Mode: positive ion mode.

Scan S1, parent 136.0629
peak 92.025 / 0.259 C4H2N3+ (CH4N2 lost) | peak 93.027 / 0.049 | peak 109.051 / 0.140 C4H5N4+ (HCN lost) | peak 118.928 / 0.072 | peak 119.036 / 1.000 C5H3N4+ (NH3 lost) | peak 120.037 / 0.068 | peak 121.044 / 0.070 | peak 136.063 / 0.329 C5H6N5+ precursor
Annotation: Composition C5H6N5+; not identified further. (p = 0.98). Retention 5.4 min.

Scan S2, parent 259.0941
peak 84.045 / 0.024 | peak 93.074 / 0.036 | peak 94.936 / 0.030 | peak 102.054 / 0.024 | peak 108.100 / 0.026 | peak 117.993 / 0.023 | peak 128.050 / 0.023 | peak 128.984 / 0.023 | peak 129.102 / 0.027 | peak 130.051 / 1.000 C5H8NO3+ | peak 131.054 / 0.139 | peak 132.059 / 0.082 | peak 132.102 / 0.113 | peak 133.110 / 0.027 | peak 140.001 / 0.023 | peak 149.045 / 0.032 | peak 152.018 / 0.024 | peak 161.106 / 0.024 | peak 166.052 / 0.023 | peak 167.973 / 0.026 | peak 184.942 / 0.025 | peak 193.986 / 0.024
Annotation: Composition C10H15N2O6+; not identified further. (p = 0.95). Retention 6.1 min.

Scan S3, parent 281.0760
peak 114.946 / 0.083 | peak 120.984 / 0.073 | peak 121.987 / 0.071 | peak 137.060 / 0.071 C8H9O2+ | peak 139.997 / 0.114 | peak 142.085 / 0.066 | peak 149.021 / 0.081 | peak 151.939 / 0.078 | peak 152.033 / 1.000 C5H7NNaO3+ | peak 153.040 / 0.202 C4H9O6+ | peak 154.046 / 0.083 | peak 162.013 / 0.081 | peak 170.026 / 0.071 | peak 170.047 / 0.073 C7H8NO4+ | peak 173.981 / 0.101 | peak 177.993 / 0.068 | peak 180.965 / 0.086 | peak 182.999 / 0.068 | peak 191.976 / 0.081 | peak 192.026 / 0.078 C7H7NNaO4+ (C3H7NO2 lost) | peak 209.998 / 0.111 | peak 276.071 / 0.073
Annotation: Composition C10H14N2NaO6+; not identified further. Another ion of the same compound would help confirm this. (p = 0.93). Retention 6.2 min.

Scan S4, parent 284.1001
peak 107.036 / 0.020 | peak 109.052 / 0.021 | peak 110.035 / 0.110 C4H4N3O+ | peak 112.056 / 0.021 | peak 126.106 / 0.021 | peak 135.031 / 0.305 | peak 136.032 / 0.034 | peak 136.062 / 0.030 | peak 137.064 / 0.025 | peak 151.051 / 0.021 | peak 152.058 / 1.000 C5H6N5O+ | peak 153.060 / 0.085 | peak 232.973 / 0.025
Annotation: Likely formula C10H13N5O5 ([M+H]+, ion C10H14N5O5+). (p = 0.92). Retention 13.4 min.
Structure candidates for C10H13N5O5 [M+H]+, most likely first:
Guanosine, Nc1nc2c(ncn2C2OC(CO)C(O)C2O)c(=O)[nH]1 (0.40)
none of these (0.60)

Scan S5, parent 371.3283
peak 68.924 / 0.045 | peak 95.082 / 0.043 | peak 109.103 / 0.059 | peak 123.116 / 0.050 C9H15+ | peak 135.117 / 0.062 C10H15+ | peak 137.127 / 0.043 | peak 142.170 / 0.046 | peak 181.031 / 0.058 | peak 204.032 / 0.043 | peak 210.248 / 0.050 | peak 211.203 / 0.051 | peak 212.214 / 0.043 | peak 235.990 / 0.048 | peak 241.851 / 0.043 | peak 263.994 / 0.043 | peak 266.807 / 0.043 | peak 268.264 / 1.000 C17H34NO+ | peak 269.266 / 0.285 | peak 270.275 / 0.109 | peak 283.262 / 0.061 C18H35O2+ (C3H8N2O lost) | peak 284.268 / 0.064 | peak 310.311 / 0.051 C20H40NO+ (CH3NO2 lost)
Annotation: Composition C21H43N2O3+; not identified further. (p = 0.92). Retention 28.0 min.

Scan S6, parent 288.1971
peak 116.051 / 0.037 | peak 130.066 / 0.053 C9H8N+ | peak 131.070 / 0.062 | peak 144.044 / 0.260 C9H6NO+ | peak 146.050 / 0.038 | peak 148.077 / 0.039 | peak 159.067 / 1.000 | peak 160.070 / 0.183 | peak 161.079 / 0.043 | peak 162.054 / 0.370 C9H8NO2+ | peak 163.058 / 0.070 | peak 172.075 / 0.190 C11H10NO+ | peak 173.082 / 0.056 | peak 174.086 / 0.042 | peak 175.062 / 0.124 | peak 186.091 / 0.318 C12H12NO+ | peak 187.098 / 0.069 | peak 200.113 / 0.043 | peak 214.119 / 0.067 | peak 229.146 / 0.042 | peak 270.192 / 0.062 | peak 288.195 / 0.669 C18H26NO2+ precursor
Annotation: Composition C18H26NO2+; not identified further. (p = 1.00). Retention 29.7 min.

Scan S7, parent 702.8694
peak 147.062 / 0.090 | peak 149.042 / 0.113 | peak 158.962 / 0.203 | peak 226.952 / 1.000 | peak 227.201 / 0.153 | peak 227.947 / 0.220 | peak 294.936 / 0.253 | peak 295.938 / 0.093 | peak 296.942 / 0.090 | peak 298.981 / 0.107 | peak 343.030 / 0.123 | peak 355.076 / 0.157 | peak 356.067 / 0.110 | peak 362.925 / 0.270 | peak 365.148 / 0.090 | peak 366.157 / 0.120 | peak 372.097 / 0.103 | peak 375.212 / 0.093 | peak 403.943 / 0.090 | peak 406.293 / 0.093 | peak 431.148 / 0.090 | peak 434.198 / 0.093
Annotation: Unknown. Retention 35.5 min.

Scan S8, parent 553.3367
peak 158.964 / 0.084 | peak 169.046 / 0.116 C6H10NaO4+ | peak 187.062 / 0.088 C8H11O5+ | peak 188.065 / 0.048 | peak 189.058 / 0.043 | peak 211.130 / 0.660 C10H20NaO3+ | peak 212.137 / 0.078 | peak 216.948 / 0.045 | peak 226.955 / 0.041 | peak 229.146 / 0.047 | peak 247.200 / 0.043 | peak 299.358 / 0.045 | peak 357.189 / 0.733 | peak 358.193 / 0.225 | peak 362.937 / 0.044 | peak 407.279 / 0.519 | peak 408.280 / 0.127 | peak 409.276 / 0.067 | peak 432.286 / 0.043 | peak 550.627 / 0.072 | peak 551.638 / 0.067 | peak 553.339 / 1.000 C28H50NaO9+ precursor
Annotation: Likely formula C28H50O9 ([M+Na]+, ion C28H50NaO9+). (p = 0.94). Retention 38.9 min.
Structure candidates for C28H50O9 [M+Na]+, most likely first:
CCCCCCC=CCC(CC(=O)OC(CCCCCCC)CC(=O)O)OC1OC(C)C(O)C(O)C1O (0.12)
CCCCCCCC=CC(CC(=O)O)OC(=O)CC(CCCCCCC)OC1OC(C)C(O)C(O)C1O (in silico) (0.11)
none of these (0.77)

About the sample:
Organism or sample type: Pseudomonas aeruginosa
Mass spectrometer: maXis
Preparation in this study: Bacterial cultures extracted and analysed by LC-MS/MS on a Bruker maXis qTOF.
This injection: strain: PAO1 phzF2 transposon mutant; genotype: phzF2 transposon insertion mutant
Project: Paeruginosa PAO1 - PhzF2 metabolomics
Repository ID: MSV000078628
